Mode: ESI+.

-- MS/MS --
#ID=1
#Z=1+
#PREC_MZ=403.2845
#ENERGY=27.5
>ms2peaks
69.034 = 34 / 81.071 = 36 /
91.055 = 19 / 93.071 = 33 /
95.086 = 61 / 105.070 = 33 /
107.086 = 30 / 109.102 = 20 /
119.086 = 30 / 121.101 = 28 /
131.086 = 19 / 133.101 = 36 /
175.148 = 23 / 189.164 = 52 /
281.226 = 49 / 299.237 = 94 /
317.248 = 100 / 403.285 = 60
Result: Ion formula C25H39O4+; adduct and structure open. Likely class: Steroids and steroid derivatives.
Fragment ions: 403.285: precursor; 317.248: C21H33O2+; 299.237: C21H31O+; 281.226: C21H29+; 189.164: C14H21+; 175.148: C13H19+; 133.101: C10H13+; 131.086: C10H11+; 121.101: C9H13+; 119.086: C9H11+; 109.102: C8H13+; 107.086: C8H11+; 105.070: C8H9+; 95.086: C7H11+; 93.071: C7H9+; 91.055: C7H7+; 81.071: C6H9+; 69.034: C4H5O+

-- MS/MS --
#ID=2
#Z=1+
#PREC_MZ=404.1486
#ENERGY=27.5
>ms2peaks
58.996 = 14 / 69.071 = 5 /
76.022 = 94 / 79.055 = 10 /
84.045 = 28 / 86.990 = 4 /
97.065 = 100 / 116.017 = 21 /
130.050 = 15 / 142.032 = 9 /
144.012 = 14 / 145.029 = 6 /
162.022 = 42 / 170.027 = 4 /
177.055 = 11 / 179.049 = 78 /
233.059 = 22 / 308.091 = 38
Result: Ion C16H26N3O7S+, likely [M+H]+ of C16H25N3O7S; structure open. Likely class: Carboxylic acids and derivatives.
Fragment ions: 308.091: C10H18N3O6S+; 233.059: C8H13N2O4S+; 179.049: C5H11N2O3S+; 177.055: C10H9O3+; 170.027: C7H8NO2S+; 162.022: C5H8NO3S+; 145.029: C9H5O2+; 144.012: C5H6NO2S+; 142.032: C6H8NOS+; 130.050: C5H8NO3+; 116.017: C4H6NOS+; 97.065: C6H9O+; 84.045: C4H6NO+; 79.055: C6H7+; 76.022: C2H6NS+; 69.071: C5H9+; 58.996: C2H3S+

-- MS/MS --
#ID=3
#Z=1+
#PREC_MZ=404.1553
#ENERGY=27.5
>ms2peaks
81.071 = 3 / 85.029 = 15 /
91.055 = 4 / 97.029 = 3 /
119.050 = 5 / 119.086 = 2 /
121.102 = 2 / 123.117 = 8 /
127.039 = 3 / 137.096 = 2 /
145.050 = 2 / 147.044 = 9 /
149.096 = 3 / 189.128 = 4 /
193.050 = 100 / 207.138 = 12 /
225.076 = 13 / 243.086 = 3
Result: Ion C17H26NO10+, likely [M+NH4]+ of C17H22O10; structure open.
Fragment ions: 225.076: C11H13O5+; 207.138: C13H19O2+; 193.050: C10H9O4+; 189.128: C13H17O+; 147.044: C9H7O2+; 123.117: C9H15+; 119.050: C8H7O+; 85.029: C4H5O2+

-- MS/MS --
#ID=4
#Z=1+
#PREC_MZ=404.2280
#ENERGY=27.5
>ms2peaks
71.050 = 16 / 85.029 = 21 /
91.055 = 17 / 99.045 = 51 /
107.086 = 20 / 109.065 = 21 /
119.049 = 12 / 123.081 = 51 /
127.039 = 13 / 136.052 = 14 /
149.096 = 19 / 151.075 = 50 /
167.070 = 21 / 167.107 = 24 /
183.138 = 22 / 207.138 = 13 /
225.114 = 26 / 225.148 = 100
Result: Ion C19H34NO8+, likely [M+NH4]+ of C19H30O8; structure open.
Fragment ions: 225.148: C13H21O3+; 225.114: C12H17O4+; 207.138: C13H19O2+; 183.138: C11H19O2+; 167.107: C10H15O2+; 167.070: C9H11O3+; 151.075: C9H11O2+; 149.096: C10H13O+; 136.052: C8H8O2+•; 127.039: C6H7O3+; 123.081: C8H11O+; 119.049: C8H7O+; 109.065: C7H9O+; 107.086: C8H11+; 99.045: C5H7O2+; 91.055: C7H7+; 85.029: C4H5O2+; 71.050: C4H7O+

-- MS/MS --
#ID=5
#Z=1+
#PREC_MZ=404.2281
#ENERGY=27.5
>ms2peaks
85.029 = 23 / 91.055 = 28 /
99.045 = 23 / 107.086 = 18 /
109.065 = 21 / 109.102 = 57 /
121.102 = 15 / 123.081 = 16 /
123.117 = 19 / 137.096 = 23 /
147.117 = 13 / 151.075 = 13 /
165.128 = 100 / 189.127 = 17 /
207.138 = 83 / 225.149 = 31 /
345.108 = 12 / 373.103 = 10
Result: Ion C19H34NO8+, likely [M+NH4]+ of C19H30O8; structure open.
Candidates for C19H30O8 [M+NH4]+, with the chance of each: CC(=O)CCC1=C(C)C(=O)C(OC2OC(CO)C(O)C(O)C2O)CC1(C)C (7%); CC(=O)C=CC12OC1(C)CC(OC1OC(CO)C(O)C(O)C1O)CC2(C)C (3%); other (90%)
Fragment ions: 225.149: C13H21O3+; 207.138: C13H19O2+; 189.127: C13H17O+; 165.128: C11H17O+; 151.075: C9H11O2+; 147.117: C11H15+; 137.096: C9H13O+; 123.117: C9H15+; 123.081: C8H11O+; 121.102: C9H13+; 109.102: C8H13+; 109.065: C7H9O+; 107.086: C8H11+; 99.045: C5H7O2+; 91.055: C7H7+; 85.029: C4H5O2+

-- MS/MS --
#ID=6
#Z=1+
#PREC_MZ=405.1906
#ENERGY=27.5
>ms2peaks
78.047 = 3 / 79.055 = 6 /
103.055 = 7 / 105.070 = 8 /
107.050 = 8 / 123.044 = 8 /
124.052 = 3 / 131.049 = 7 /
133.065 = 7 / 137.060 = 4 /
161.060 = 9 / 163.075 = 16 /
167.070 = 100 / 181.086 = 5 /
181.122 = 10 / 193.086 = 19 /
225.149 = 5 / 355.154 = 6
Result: Ion formula C22H29O7+; adduct and structure open.
Fragment ions: 355.154: C21H23O5+; 225.149: C13H21O3+; 193.086: C11H13O3+; 181.122: C11H17O2+; 181.086: C10H13O3+; 167.070: C9H11O3+; 163.075: C10H11O2+; 161.060: C10H9O2+; 133.065: C9H9O+; 131.049: C9H7O+; 123.044: C7H7O2+; 107.050: C7H7O+; 105.070: C8H9+; 103.055: C8H7+; 79.055: C6H7+

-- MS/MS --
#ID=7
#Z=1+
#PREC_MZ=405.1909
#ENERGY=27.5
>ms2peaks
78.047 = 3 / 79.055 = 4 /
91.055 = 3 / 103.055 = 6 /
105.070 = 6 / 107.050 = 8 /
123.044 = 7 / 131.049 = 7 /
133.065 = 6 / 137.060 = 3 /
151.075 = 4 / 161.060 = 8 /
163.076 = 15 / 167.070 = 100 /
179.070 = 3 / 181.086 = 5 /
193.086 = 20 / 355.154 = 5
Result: Ion formula C22H29O7+; adduct and structure open.
Fragment ions: 355.154: C21H23O5+; 193.086: C11H13O3+; 181.086: C10H13O3+; 167.070: C9H11O3+; 163.076: C10H11O2+; 161.060: C10H9O2+; 133.065: C9H9O+; 131.049: C9H7O+; 123.044: C7H7O2+; 107.050: C7H7O+; 105.070: C8H9+; 103.055: C8H7+; 79.055: C6H7+

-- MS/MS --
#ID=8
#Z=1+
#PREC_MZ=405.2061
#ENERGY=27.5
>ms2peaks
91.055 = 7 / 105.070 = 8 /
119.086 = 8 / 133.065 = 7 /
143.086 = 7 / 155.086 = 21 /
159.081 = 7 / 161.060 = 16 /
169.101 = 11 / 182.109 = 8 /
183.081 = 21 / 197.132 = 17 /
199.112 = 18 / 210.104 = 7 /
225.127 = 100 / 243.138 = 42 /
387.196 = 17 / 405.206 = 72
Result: Ion formula C26H29O4+; adduct and structure open.
Fragment ions: 405.206: precursor; 387.196: C26H27O3+; 243.138: C16H19O2+; 225.127: C16H17O+; 199.112: C14H15O+; 197.132: C15H17+; 183.081: C13H11O+; 169.101: C13H13+; 161.060: C10H9O2+; 159.081: C11H11O+; 155.086: C12H11+; 143.086: C11H11+; 133.065: C9H9O+; 119.086: C9H11+; 105.070: C8H9+; 91.055: C7H7+

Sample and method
Study organism: Melia azedarach
Instrument: Q Exactive
Project: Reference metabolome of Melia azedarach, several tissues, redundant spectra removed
